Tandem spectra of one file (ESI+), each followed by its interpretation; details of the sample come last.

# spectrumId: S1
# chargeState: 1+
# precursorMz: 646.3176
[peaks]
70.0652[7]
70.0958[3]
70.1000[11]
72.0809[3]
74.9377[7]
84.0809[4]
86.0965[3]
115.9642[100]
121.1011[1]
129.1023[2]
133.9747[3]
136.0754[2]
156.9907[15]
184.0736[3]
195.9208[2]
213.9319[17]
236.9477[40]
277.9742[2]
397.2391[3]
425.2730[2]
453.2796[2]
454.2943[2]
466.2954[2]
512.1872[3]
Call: Not annotated. It comes off at 5.7 min.

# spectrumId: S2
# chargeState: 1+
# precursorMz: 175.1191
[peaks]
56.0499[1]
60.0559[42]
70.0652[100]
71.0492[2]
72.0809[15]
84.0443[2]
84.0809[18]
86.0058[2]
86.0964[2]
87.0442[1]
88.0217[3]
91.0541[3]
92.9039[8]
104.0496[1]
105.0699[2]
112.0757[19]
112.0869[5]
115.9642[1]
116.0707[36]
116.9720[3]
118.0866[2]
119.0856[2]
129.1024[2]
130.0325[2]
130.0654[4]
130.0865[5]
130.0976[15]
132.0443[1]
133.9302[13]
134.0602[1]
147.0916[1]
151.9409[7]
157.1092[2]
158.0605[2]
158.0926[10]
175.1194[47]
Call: C6H15N4O2+; most likely C6H14N4O2 as [M+H]+. No structure assigned. Likely class: Carboxylic acids and derivatives. It comes off at 5.8 min.
Fragment ions: 70.0652 = C4H8N+ (C2H7N3O2 lost); 72.0809 = C4H10N+ (C2H5N3O2 lost); 84.0809 = C5H10N+ (CH5N3O2 lost); 112.0869 = C5H10N3+ (CH5NO2 lost); 116.0707 = C5H10NO2+ (CH5N3 lost); 130.0976 = C5H12N3O+ (CH3NO lost); 158.0926 = C6H12N3O2+ (NH3 lost); 175.1194 = C6H15N4O2+ (precursor)
Structure candidates for C6H14N4O2 [M+H]+, most likely first: 40% Arginine, NC(N)=NCCCC(N)C(=O)O; 60% none of these

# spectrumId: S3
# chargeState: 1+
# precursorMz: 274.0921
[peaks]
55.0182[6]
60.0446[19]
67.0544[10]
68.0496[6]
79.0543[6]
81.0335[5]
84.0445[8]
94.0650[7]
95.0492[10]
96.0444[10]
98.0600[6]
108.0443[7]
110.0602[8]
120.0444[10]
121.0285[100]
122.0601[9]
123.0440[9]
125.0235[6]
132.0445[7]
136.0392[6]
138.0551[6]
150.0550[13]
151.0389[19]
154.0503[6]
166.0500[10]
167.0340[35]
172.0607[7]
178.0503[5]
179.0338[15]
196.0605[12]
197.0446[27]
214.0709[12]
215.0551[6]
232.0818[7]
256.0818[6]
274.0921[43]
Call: The ion is C11H16NO7+. Likely class: Organooxygen compounds. It comes off at 5.8 min.
Fragment ions: 55.0182 = C3H3O+; 60.0446 = C2H6NO+; 67.0544 = C5H7+; 68.0496 = C4H6N+; 79.0543 = C6H7+ (C5H9NO7 lost); 81.0335 = C5H5O+ (C6H11NO6 lost); 84.0445 = C4H6NO+ (C7H10O6 lost); 94.0650 = C6H8N+ (C5H8O7 lost); 95.0492 = C6H7O+ (C5H9NO6 lost); 96.0444 = C5H6NO+ (C6H10O6 lost); 98.0600 = C5H8NO+ (C6H8O6 lost); 108.0443 = C6H6NO+ (C5H10O6 lost); 110.0602 = C6H8NO+ (C5H8O6 lost); 120.0444 = C7H6NO+ (C4H10O6 lost); 121.0285 = C7H5O2+ (C4H11NO5 lost); 122.0601 = C7H8NO+ (C4H8O6 lost); 123.0440 = C7H7O2+ (C4H9NO5 lost); 125.0235 = C6H5O3+ (C5H11NO4 lost); 132.0445 = C8H6NO+ (C3H10O6 lost); 136.0392 = C7H6NO2+ (C4H10O5 lost); 138.0551 = C7H8NO2+ (C4H8O5 lost); 150.0550 = C8H8NO2+ (C3H8O5 lost); 151.0389 = C8H7O3+ (C3H9NO4 lost); 154.0503 = C7H8NO3+ (C4H8O4 lost); 166.0500 = C8H8NO3+ (C3H8O4 lost); 167.0340 = C8H7O4+ (C3H9NO3 lost); 172.0607 = C7H10NO4+ (C4H6O3 lost); 178.0503 = C9H8NO3+ (C2H8O4 lost); 179.0338 = C9H7O4+ (C2H9NO3 lost); 196.0605 = C9H10NO4+ (C2H6O3 lost); 197.0446 = C9H9O5+ (C2H7NO2 lost); 214.0709 = C9H12NO5+ (C2H4O2 lost); 215.0551 = C9H11O6+ (C2H5NO lost); 232.0818 = C9H14NO6+ (C2H2O lost); 256.0818 = C11H14NO6+ (H2O lost); 274.0921 = C11H16NO7+ (precursor)

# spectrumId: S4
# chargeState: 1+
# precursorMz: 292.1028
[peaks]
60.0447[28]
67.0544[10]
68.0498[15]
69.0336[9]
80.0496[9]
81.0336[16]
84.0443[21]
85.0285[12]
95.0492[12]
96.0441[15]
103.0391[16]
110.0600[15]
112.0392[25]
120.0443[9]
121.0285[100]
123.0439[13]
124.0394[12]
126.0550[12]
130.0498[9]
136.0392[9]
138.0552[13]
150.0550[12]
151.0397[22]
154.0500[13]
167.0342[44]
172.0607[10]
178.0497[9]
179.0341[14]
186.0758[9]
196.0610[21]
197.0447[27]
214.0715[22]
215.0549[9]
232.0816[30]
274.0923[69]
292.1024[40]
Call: The ion is C11H18NO8+. Likely class: Organooxygen compounds. It comes off at 5.8 min.
Fragment ions: 60.0447 = C2H6NO+; 67.0544 = C5H7+; 68.0498 = C4H6N+; 69.0336 = C4H5O+; 80.0496 = C5H6N+; 81.0336 = C5H5O+; 84.0443 = C4H6NO+; 85.0285 = C4H5O2+; 95.0492 = C6H7O+ (C5H11NO7 lost); 96.0441 = C5H6NO+ (C6H12O7 lost); 103.0391 = C4H7O3+ (C7H11NO5 lost); 110.0600 = C6H8NO+ (C5H10O7 lost); 112.0392 = C5H6NO2+ (C6H12O6 lost); 120.0443 = C7H6NO+ (C4H12O7 lost); 121.0285 = C7H5O2+ (C4H13NO6 lost); 123.0439 = C7H7O2+ (C4H11NO6 lost); 124.0394 = C6H6NO2+ (C5H12O6 lost); 126.0550 = C6H8NO2+ (C5H10O6 lost); 130.0498 = C5H8NO3+ (C6H10O5 lost); 136.0392 = C7H6NO2+ (C4H12O6 lost); 138.0552 = C7H8NO2+ (C4H10O6 lost); 150.0550 = C8H8NO2+ (C3H10O6 lost); 151.0397 = C8H7O3+ (C3H11NO5 lost); 154.0500 = C7H8NO3+ (C4H10O5 lost); 167.0342 = C8H7O4+ (C3H11NO4 lost); 172.0607 = C7H10NO4+ (C4H8O4 lost); 178.0497 = C9H8NO3+ (C2H10O5 lost); 179.0341 = C9H7O4+ (C2H11NO4 lost); 186.0758 = C8H12NO4+ (C3H6O4 lost); 196.0610 = C9H10NO4+ (C2H8O4 lost); 197.0447 = C9H9O5+ (C2H9NO3 lost); 214.0715 = C9H12NO5+ (C2H6O3 lost); 215.0549 = C9H11O6+ (C2H7NO2 lost); 232.0816 = C9H14NO6+ (C2H4O2 lost); 274.0923 = C11H16NO7+ (H2O lost); 292.1024 = C11H18NO8+ (precursor)

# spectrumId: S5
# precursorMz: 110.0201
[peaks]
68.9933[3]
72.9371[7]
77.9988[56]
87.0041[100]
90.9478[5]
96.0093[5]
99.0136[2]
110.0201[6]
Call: No annotation. It comes off at 5.8 min.

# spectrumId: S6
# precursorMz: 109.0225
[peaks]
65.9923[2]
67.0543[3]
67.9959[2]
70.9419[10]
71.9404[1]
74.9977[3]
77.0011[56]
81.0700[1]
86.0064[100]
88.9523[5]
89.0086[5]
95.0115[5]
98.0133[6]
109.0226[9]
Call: Unknown. It comes off at 5.9 min.

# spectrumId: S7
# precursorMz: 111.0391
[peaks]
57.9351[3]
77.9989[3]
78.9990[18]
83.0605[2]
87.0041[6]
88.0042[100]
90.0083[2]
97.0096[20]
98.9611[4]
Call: Not annotated. It comes off at 5.9 min.

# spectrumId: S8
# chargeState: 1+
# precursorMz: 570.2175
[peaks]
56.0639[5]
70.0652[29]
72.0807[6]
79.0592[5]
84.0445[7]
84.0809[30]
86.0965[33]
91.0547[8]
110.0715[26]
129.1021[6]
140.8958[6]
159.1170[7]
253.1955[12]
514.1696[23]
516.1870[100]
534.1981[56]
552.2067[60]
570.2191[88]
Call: The ion is best explained as C26H36NO13+. It comes off at 6.0 min.
Fragment ions: 70.0652 = C4H8N+; 72.0807 = C4H10N+; 84.0445 = C4H6NO+; 84.0809 = C5H10N+; 86.0965 = C5H12N+; 91.0547 = C7H7+; 159.1170 = C12H15+; 253.1955 = C19H25+; 516.1870 = C26H30NO10+ (3 H2O lost); 534.1981 = C26H32NO11+ (2 H2O lost); 552.2067 = C26H34NO12+ (H2O lost); 570.2191 = C26H36NO13+ (precursor)

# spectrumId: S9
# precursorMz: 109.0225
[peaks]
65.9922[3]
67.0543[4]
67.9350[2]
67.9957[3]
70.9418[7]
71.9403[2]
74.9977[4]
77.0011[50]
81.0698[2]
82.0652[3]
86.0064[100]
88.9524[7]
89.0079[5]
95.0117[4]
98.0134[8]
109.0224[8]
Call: Unassigned. It comes off at 6.1 min.

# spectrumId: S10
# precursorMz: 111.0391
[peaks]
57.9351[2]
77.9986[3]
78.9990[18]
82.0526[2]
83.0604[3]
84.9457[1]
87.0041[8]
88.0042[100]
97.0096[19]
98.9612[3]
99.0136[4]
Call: No confident match or formula. It comes off at 6.1 min.

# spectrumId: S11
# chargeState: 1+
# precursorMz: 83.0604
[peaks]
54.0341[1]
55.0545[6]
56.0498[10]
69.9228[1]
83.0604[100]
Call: C4H7N2+; most likely C4H6N2 as [M+H]+. No structure assigned. It comes off at 6.1 min.
Fragment ions: 54.0341 = C3H4N+ (CH3N lost); 56.0498 = C3H6N+ (HCN lost); 83.0604 = C4H7N2+ (precursor)
Structure candidates for C4H6N2 [M+H]+, most likely first: 19% Fomepizole, Cc1cn[nH]c1; 5% 4-methylimidazole, Cc1cnc[nH]1; 4% N-methylpyrazole, Cn1cccn1; 3% 5-methyl-1H-pyrazole, Cc1ccn[nH]1; 3% 1-Methylimidazole, Cn1ccnc1; 66% none of these

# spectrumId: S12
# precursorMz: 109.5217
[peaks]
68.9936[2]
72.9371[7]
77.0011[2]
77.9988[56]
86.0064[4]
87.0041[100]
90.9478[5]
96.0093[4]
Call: No confident match or formula. It comes off at 6.3 min.

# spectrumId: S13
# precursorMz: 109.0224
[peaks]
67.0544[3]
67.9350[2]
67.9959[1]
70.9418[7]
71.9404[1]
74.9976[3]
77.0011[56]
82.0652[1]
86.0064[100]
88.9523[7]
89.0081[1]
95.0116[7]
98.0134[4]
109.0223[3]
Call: Unknown. It comes off at 6.3 min.

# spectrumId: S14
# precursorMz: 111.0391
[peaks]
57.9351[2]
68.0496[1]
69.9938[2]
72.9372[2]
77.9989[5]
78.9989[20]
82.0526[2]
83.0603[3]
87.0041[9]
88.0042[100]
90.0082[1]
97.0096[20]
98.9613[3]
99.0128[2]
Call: Unknown. It comes off at 6.3 min.

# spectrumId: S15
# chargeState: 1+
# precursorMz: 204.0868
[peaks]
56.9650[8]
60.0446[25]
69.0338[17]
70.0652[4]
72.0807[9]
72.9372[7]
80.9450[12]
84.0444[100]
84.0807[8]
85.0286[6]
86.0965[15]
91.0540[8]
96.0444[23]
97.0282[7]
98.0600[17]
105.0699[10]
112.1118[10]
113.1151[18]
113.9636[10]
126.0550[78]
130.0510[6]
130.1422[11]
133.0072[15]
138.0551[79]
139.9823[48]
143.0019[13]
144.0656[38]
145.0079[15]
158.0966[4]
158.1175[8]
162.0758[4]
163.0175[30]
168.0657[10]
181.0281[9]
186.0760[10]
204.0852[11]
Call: The ion is C8H14NO5+. Likely class: Organooxygen compounds. It comes off at 6.4 min.
Fragment ions: 60.0446 = C2H6NO+ (C6H8O4 lost); 69.0338 = C4H5O+ (C4H9NO4 lost); 70.0652 = C4H8N+ (C4H6O5 lost); 72.0807 = C4H10N+ (C4H4O5 lost); 84.0444 = C4H6NO+ (C4H8O4 lost); 84.0807 = C5H10N+ (C3H4O5 lost); 85.0286 = C4H5O2+ (C4H9NO3 lost); 86.0965 = C5H12N+ (C3H2O5 lost); 91.0540 = C7H7+ (CH7NO5 lost); 96.0444 = C5H6NO+ (C3H8O4 lost); 97.0282 = C5H5O2+ (C3H9NO3 lost); 98.0600 = C5H8NO+ (C3H6O4 lost); 126.0550 = C6H8NO2+ (C2H6O3 lost); 138.0551 = C7H8NO2+ (CH6O3 lost); 144.0656 = C6H10NO3+ (C2H4O2 lost); 162.0758 = C6H12NO4+ (C2H2O lost); 168.0657 = C8H10NO3+ (2 H2O lost); 186.0760 = C8H12NO4+ (H2O lost); 204.0852 = C8H14NO5+ (precursor)

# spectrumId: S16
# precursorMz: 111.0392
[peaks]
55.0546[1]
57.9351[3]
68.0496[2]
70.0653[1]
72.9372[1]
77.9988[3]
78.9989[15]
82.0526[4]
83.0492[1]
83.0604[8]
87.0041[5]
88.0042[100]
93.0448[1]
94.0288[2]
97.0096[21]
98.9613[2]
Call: Not annotated. It comes off at 6.5 min.

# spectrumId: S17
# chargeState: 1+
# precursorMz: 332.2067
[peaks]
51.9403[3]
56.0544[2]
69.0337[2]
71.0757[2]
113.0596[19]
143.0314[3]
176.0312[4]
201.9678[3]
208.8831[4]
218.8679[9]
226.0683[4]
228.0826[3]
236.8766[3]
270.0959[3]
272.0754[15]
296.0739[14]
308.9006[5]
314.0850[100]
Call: Unassigned. It comes off at 6.5 min.

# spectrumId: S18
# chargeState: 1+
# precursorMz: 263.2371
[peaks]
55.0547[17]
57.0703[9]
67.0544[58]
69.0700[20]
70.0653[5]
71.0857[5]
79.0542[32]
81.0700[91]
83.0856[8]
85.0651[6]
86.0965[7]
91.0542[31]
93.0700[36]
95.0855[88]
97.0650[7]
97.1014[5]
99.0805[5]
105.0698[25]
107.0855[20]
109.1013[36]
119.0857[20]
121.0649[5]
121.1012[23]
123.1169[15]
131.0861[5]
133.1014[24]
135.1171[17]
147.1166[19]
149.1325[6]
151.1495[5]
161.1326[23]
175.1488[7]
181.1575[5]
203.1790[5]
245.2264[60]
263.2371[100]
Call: The ion is C18H31O+. Likely class: Fatty Acyls. It comes off at 6.6 min.
Fragment ions: 55.0547 = C4H7+; 57.0703 = C4H9+; 67.0544 = C5H7+ (C13H24O lost); 69.0700 = C5H9+ (C13H22O lost); 71.0857 = C5H11+ (C13H20O lost); 79.0542 = C6H7+ (C12H24O lost); 81.0700 = C6H9+ (C12H22O lost); 83.0856 = C6H11+ (C12H20O lost); 85.0651 = C5H9O+ (C13H22 lost); 91.0542 = C7H7+ (C11H24O lost); 93.0700 = C7H9+ (C11H22O lost); 95.0855 = C7H11+ (C11H20O lost); 97.0650 = C6H9O+ (C12H22 lost); 97.1014 = C7H13+ (C11H18O lost); 99.0805 = C6H11O+ (C12H20 lost); 105.0698 = C8H9+ (C10H22O lost); 107.0855 = C8H11+ (C10H20O lost); 109.1013 = C8H13+ (C10H18O lost); 119.0857 = C9H11+ (C9H20O lost); 121.0649 = C8H9O+ (C10H22 lost); 121.1012 = C9H13+ (C9H18O lost); 123.1169 = C9H15+ (C9H16O lost); 131.0861 = C10H11+ (C8H20O lost); 133.1014 = C10H13+ (C8H18O lost); 135.1171 = C10H15+ (C8H16O lost); 147.1166 = C11H15+ (C7H16O lost); 149.1325 = C11H17+ (C7H14O lost); 161.1326 = C12H17+ (C6H14O lost); 175.1488 = C13H19+ (C5H12O lost); 203.1790 = C15H23+ (C3H8O lost); 245.2264 = C18H29+ (H2O lost); 263.2371 = C18H31O+ (precursor)

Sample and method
Source: Mus musculus
MS platform: Q Exactive
Preparation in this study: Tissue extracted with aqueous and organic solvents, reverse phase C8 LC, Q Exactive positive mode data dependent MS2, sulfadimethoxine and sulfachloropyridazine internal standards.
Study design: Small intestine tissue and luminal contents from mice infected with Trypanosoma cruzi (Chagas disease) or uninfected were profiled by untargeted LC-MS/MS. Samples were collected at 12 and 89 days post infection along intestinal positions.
Distance from anus: 25 cm
Material: small intestine tissue
Setting: jejunum
Treatment: Trypanosoma cruzi infection
Health: Chagas disease
Time: 89 days post infection
Method: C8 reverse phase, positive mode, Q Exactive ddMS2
Data set: Mice GIMap Small-Intestine Positive
